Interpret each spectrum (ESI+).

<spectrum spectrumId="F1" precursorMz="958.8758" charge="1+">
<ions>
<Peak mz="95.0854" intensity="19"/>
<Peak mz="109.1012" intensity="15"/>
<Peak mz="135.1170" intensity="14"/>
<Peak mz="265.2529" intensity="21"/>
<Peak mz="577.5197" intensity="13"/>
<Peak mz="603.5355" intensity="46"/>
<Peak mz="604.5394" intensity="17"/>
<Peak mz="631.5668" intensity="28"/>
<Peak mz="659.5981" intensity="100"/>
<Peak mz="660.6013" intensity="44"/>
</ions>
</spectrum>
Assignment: [M+NH4]+ of TG 58:3, C61H112O6 (rule-based lipid annotation). Retention 72.5 min.
Fragment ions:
- 95.0854: C7H11+
- 109.1012: C8H13+
- 135.1170: C10H15+
- 265.2529: C18H33O+
- 577.5197: C37H69O4+
- 603.5355: C39H71O4+
- 631.5668: C41H75O4+
- 659.5981: C43H79O4+

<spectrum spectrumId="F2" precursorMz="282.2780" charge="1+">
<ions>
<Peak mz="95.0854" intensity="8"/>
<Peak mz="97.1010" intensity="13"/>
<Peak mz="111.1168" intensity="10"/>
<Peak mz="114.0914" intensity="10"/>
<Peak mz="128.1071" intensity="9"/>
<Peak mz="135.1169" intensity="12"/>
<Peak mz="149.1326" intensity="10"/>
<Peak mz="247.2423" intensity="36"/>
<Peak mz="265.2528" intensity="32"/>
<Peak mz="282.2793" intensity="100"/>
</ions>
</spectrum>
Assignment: Lipid FA 18:1 amide (C18H35NO, [M+H]+), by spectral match. (fatty acid amide). Retention 72.8 min.
Fragment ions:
- 95.0854: C7H11+
- 97.1010: C7H13+
- 111.1168: C8H15+
- 114.0914: C6H12NO+
- 128.1071: C7H14NO+
- 135.1169: C10H15+
- 149.1326: C11H17+
- 247.2423: C18H31+ (loss of H2O + NH3)
- 265.2528: C18H33O+ (loss of NH3)
- 282.2793: C18H36NO+ precursor

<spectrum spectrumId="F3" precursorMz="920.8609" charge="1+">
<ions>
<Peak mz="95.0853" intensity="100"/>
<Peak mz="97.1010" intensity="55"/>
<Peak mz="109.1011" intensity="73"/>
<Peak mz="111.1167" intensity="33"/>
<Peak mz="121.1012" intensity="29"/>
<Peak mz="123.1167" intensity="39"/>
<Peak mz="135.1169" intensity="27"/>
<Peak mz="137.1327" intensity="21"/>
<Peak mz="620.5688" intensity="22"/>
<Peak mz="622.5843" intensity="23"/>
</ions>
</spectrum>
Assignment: Best ion formula, uncertain: C58H114NO6+. Retention 72.9 min.
Fragment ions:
- 95.0853: C7H11+
- 97.1010: C7H13+
- 109.1011: C8H13+
- 111.1167: C8H15+
- 121.1012: C9H13+
- 123.1167: C9H15+
- 135.1169: C10H15+
- 137.1327: C10H17+

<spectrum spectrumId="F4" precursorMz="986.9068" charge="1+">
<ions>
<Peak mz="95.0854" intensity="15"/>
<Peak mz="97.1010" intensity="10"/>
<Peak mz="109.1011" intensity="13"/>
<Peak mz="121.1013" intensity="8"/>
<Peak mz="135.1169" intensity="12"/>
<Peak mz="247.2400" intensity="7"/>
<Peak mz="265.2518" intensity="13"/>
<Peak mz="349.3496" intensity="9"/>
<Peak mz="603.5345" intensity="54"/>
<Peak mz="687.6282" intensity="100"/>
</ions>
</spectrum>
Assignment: Level 3: TG 60:3 | C63H116O6 | [M+NH4]+. Retention 73.1 min.
Fragment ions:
- 95.0854: C7H11+
- 97.1010: C7H13+
- 109.1011: C8H13+
- 121.1013: C9H13+
- 135.1169: C10H15+
- 265.2518: C18H33O+
- 603.5345: C39H71O4+
- 687.6282: C45H83O4+

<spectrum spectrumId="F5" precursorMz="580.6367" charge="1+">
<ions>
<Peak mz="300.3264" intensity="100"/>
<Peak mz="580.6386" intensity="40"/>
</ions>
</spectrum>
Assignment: Composition C39H82NO+; not identified further. Retention 73.2 min.
Fragment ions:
- 300.3264: C19H42NO+
- 580.6386: C39H82NO+ precursor

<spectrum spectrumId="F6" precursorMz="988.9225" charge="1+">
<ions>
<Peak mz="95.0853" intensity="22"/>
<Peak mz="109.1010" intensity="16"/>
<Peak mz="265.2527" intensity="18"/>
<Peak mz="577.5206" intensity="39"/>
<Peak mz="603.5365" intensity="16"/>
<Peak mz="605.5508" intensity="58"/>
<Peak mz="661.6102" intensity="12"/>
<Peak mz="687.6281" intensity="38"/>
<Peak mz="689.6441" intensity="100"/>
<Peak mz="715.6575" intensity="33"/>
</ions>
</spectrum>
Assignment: triacylglycerol; TG 60:2; C63H118O6; [M+NH4]+. Retention 73.6 min.
Fragment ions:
- 95.0853: C7H11+
- 109.1010: C8H13+
- 265.2527: C18H33O+
- 577.5206: C37H69O4+
- 603.5365: C39H71O4+
- 605.5508: C39H73O4+
- 661.6102: C43H81O4+
- 687.6281: C45H83O4+
- 689.6441: C45H85O4+
- 715.6575: C47H87O4+

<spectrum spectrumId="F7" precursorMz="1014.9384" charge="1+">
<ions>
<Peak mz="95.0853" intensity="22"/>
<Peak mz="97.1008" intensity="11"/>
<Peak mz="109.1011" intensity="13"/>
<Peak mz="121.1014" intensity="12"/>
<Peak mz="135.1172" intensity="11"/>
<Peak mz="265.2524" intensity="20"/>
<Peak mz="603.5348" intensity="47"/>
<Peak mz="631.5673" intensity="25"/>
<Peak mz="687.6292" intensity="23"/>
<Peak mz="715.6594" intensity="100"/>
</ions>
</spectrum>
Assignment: Level 3: TG 62:3 | C65H120O6 | [M+NH4]+. Retention 73.6 min.
Fragment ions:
- 95.0853: C7H11+
- 97.1008: C7H13+
- 109.1011: C8H13+
- 121.1014: C9H13+
- 135.1172: C10H15+
- 265.2524: C18H33O+
- 603.5348: C39H71O4+
- 631.5673: C41H75O4+
- 687.6292: C45H83O4+
- 715.6594: C47H87O4+

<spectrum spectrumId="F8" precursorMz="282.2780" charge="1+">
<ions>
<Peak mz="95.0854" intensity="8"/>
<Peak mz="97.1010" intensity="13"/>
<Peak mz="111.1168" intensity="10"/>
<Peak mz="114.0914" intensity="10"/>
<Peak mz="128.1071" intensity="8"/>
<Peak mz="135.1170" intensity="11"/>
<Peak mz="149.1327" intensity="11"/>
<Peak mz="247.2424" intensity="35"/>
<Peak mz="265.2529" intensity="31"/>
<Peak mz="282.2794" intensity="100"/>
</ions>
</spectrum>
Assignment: C18H35NO, seen as [M+H]+: FA 18:1 amide. Class: fatty acid amide. Retention 73.8 min.
Fragment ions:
- 95.0854: C7H11+
- 97.1010: C7H13+
- 111.1168: C8H15+
- 114.0914: C6H12NO+
- 128.1071: C7H14NO+
- 135.1170: C10H15+
- 149.1327: C11H17+
- 247.2424: C18H31+ (loss of H2O + NH3)
- 265.2529: C18H33O+ (loss of NH3)
- 282.2794: C18H36NO+ precursor

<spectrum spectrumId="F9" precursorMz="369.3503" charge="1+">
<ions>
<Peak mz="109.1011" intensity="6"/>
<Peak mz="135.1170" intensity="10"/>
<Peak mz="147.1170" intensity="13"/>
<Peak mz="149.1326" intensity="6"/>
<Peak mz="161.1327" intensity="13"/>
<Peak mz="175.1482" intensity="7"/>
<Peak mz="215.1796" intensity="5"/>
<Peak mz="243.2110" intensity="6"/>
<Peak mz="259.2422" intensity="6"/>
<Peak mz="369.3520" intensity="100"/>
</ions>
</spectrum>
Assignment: Composition C27H45+; not identified further. Likely class: Steroids and steroid derivatives. Retention 74.2 min.
Fragment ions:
- 109.1011: C8H13+
- 135.1170: C10H15+
- 147.1170: C11H15+
- 149.1326: C11H17+
- 161.1327: C12H17+
- 175.1482: C13H19+
- 215.1796: C16H23+
- 243.2110: C18H27+
- 259.2422: C19H31+
- 369.3520: C27H45+ precursor

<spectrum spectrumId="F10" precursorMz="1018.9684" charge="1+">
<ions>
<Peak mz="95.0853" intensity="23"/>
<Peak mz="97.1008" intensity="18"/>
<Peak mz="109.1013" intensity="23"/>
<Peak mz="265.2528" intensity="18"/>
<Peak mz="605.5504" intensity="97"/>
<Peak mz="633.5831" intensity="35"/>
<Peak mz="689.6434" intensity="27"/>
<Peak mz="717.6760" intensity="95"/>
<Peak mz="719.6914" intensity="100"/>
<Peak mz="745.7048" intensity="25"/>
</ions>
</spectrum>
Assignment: [M+NH4]+ of TG 62:1, C65H124O6 (rule-based lipid annotation). Retention 74.8 min.
Fragment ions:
- 95.0853: C7H11+
- 97.1008: C7H13+
- 109.1013: C8H13+
- 265.2528: C18H33O+
- 605.5504: C39H73O4+
- 633.5831: C41H77O4+
- 689.6434: C45H85O4+
- 717.6760: C47H89O4+
- 719.6914: C47H91O4+
- 745.7048: C49H93O4+

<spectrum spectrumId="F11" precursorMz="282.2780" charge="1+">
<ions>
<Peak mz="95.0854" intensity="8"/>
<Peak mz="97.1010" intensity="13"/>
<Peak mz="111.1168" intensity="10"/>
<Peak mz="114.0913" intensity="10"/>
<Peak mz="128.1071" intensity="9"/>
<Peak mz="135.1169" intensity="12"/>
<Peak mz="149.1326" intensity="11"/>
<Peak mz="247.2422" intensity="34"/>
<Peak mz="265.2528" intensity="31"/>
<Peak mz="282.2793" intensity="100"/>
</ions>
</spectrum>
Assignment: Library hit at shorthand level: FA 18:1 amide | C18H35NO | [M+H]+. Class: fatty acid amide. Retention 74.9 min.
Fragment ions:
- 95.0854: C7H11+
- 97.1010: C7H13+
- 111.1168: C8H15+
- 114.0913: C6H12NO+
- 128.1071: C7H14NO+
- 135.1169: C10H15+
- 149.1326: C11H17+
- 247.2422: C18H31+ (loss of H2O + NH3)
- 265.2528: C18H33O+ (loss of NH3)
- 282.2793: C18H36NO+ precursor

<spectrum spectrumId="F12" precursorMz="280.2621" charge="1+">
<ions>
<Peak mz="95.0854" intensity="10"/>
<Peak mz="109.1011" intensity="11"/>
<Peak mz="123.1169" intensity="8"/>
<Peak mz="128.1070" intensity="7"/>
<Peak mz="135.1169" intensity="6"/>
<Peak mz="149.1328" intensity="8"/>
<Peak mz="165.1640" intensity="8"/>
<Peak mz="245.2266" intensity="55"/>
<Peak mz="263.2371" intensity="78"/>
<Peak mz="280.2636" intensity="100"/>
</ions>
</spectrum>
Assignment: Composition C18H34NO+; not identified further. Likely class: Fatty Acyls. Retention 74.9 min.
Fragment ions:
- 95.0854: C7H11+
- 109.1011: C8H13+
- 123.1169: C9H15+
- 128.1070: C7H14NO+
- 135.1169: C10H15+
- 149.1328: C11H17+
- 165.1640: C12H21+
- 245.2266: C18H29+ (loss of H2O + NH3)
- 263.2371: C18H31O+ (loss of NH3)
- 280.2636: C18H34NO+ precursor

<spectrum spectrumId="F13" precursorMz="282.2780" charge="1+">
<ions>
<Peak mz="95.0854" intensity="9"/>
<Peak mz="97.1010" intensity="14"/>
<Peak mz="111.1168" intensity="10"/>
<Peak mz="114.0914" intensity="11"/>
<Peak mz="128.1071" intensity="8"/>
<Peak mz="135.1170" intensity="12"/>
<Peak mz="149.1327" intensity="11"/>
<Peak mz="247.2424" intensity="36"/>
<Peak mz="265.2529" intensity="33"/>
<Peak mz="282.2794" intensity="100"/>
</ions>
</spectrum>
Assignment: C18H35NO, seen as [M+H]+: FA 18:1 amide. Belongs to fatty acid amide. Retention 75.9 min.
Fragment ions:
- 95.0854: C7H11+
- 97.1010: C7H13+
- 111.1168: C8H15+
- 114.0914: C6H12NO+
- 128.1071: C7H14NO+
- 135.1170: C10H15+
- 149.1327: C11H17+
- 247.2424: C18H31+ (loss of H2O + NH3)
- 265.2529: C18H33O+ (loss of NH3)
- 282.2794: C18H36NO+ precursor

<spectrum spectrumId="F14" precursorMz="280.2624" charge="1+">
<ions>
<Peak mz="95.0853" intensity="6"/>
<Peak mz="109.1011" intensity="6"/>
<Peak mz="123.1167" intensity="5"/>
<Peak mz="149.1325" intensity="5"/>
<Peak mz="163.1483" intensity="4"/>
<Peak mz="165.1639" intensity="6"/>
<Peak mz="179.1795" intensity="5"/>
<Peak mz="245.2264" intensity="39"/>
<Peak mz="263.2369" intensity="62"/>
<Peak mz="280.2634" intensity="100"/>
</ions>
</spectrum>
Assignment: Composition C18H34NO+; not identified further. Retention 76.0 min.
Fragment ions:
- 95.0853: C7H11+
- 109.1011: C8H13+
- 123.1167: C9H15+
- 149.1325: C11H17+
- 163.1483: C12H19+
- 165.1639: C12H21+
- 179.1795: C13H23+
- 245.2264: C18H29+ (loss of H2O + NH3)
- 263.2369: C18H31O+ (loss of NH3)
- 280.2634: C18H34NO+ precursor

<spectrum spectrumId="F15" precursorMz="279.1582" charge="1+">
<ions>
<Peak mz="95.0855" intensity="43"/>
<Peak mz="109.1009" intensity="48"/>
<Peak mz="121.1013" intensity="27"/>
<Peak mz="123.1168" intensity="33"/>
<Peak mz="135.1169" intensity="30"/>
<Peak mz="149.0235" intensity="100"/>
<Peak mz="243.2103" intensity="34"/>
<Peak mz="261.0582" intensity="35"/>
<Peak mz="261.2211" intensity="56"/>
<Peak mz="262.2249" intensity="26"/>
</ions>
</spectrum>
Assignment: Ion C16H23O4+, likely [M+H]+ of C16H22O4; structure open. Likely class: Benzene and substituted derivatives. Retention 76.7 min.
Ranked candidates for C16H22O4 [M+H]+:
- Dibutyl phthalate, CCCCOC(=O)c1ccccc1C(=O)OCCCC, p=30%
- Diisobutyl phthalate, CC(C)COC(=O)c1ccccc1C(=O)OCC(C)C, p=11%
- MEHP, CCCCC(CC)COC(=O)c1ccccc1C(=O)O, p=5%
- other, p=54%
Fragment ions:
- 95.0855: C7H11+
- 109.1009: C8H13+
- 121.1013: C9H13+
- 123.1168: C9H15+
- 135.1169: C10H15+
- 149.0235: C8H5O3+

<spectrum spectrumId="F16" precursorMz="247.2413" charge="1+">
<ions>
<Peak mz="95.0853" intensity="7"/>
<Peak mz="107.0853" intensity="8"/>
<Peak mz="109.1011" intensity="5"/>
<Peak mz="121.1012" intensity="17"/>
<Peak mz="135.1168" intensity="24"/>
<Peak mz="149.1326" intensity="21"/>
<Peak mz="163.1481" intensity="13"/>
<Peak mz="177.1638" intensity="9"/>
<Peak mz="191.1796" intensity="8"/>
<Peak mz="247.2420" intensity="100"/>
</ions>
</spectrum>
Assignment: Composition C18H31+; not identified further. Retention 77.2 min.
Fragment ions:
- 95.0853: C7H11+
- 107.0853: C8H11+
- 109.1011: C8H13+
- 121.1012: C9H13+
- 135.1168: C10H15+
- 149.1326: C11H17+ (loss of C7H14)
- 163.1481: C12H19+ (loss of C6H12)
- 177.1638: C13H21+ (loss of C5H10)
- 191.1796: C14H23+ (loss of C4H8)
- 247.2420: C18H31+ precursor

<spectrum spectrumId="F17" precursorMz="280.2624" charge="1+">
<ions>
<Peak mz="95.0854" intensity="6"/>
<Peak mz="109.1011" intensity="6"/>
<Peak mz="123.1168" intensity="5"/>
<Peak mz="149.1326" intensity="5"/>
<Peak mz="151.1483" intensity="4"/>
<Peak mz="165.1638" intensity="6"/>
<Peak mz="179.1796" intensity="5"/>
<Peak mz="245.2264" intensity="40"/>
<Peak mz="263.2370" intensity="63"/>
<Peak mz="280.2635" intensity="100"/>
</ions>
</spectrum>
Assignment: Composition C18H34NO+; not identified further. Likely class: Fatty Acyls. Retention 77.7 min.
Fragment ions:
- 95.0854: C7H11+
- 109.1011: C8H13+
- 123.1168: C9H15+
- 149.1326: C11H17+
- 151.1483: C11H19+
- 165.1638: C12H21+
- 179.1796: C13H23+
- 245.2264: C18H29+ (loss of H2O + NH3)
- 263.2370: C18H31O+ (loss of NH3)
- 280.2635: C18H34NO+ precursor

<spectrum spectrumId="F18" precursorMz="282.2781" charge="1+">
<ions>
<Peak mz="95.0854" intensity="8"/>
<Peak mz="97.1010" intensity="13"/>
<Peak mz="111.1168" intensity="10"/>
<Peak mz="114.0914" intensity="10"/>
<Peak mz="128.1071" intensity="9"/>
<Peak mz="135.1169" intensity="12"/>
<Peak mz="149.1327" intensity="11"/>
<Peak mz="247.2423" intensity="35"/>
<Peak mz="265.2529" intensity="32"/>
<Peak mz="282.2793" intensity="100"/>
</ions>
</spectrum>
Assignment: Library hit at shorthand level: FA 18:1 amide | C18H35NO | [M+H]+. (fatty acid amide). Retention 78.2 min.
Fragment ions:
- 95.0854: C7H11+
- 97.1010: C7H13+
- 111.1168: C8H15+
- 114.0914: C6H12NO+
- 128.1071: C7H14NO+
- 135.1169: C10H15+
- 149.1327: C11H17+
- 247.2423: C18H31+ (loss of H2O + NH3)
- 265.2529: C18H33O+ (loss of NH3)
- 282.2793: C18H36NO+ precursor

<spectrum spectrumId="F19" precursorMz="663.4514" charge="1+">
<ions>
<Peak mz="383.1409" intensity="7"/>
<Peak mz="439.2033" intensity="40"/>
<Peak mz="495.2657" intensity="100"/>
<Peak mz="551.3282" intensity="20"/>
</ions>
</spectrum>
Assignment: Level 2: Tris(2,4-di-tert-butylphenyl)phosphate | C42H63O4P | [M+H]+ | CC(C)(C)c1ccc(OP(=O)(Oc2ccc(C(C)(C)C)cc2C(C)(C)C)Oc2ccc(C(C)(C)C)cc2C(C)(C)C)c(C(C)(C)C)c1. Class: Organic acids and derivatives > Organic phosphoric acids and derivatives. Retention 78.2 min.
Fragment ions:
- 383.1409: C22H24O4P+
- 439.2033: C26H32O4P+
- 495.2657: C30H40O4P+
- 551.3282: C34H48O4P+

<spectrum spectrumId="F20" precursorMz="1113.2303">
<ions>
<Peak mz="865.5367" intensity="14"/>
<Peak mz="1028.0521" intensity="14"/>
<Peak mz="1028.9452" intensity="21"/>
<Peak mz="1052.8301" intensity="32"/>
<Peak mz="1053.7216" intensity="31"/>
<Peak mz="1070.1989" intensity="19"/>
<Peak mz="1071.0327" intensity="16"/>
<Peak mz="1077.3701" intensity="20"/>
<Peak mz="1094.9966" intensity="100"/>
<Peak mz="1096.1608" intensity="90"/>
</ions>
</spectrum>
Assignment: Unknown. Retention 78.5 min.

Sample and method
Source: Homo sapiens
Acquired on: LTQ Orbitrap Velos
Method: lipidomics, positive mode
Time: 18 hours
Material: Calu-3 2B4 cells
Treatment: MERS-CoV expressing RFP infection
Data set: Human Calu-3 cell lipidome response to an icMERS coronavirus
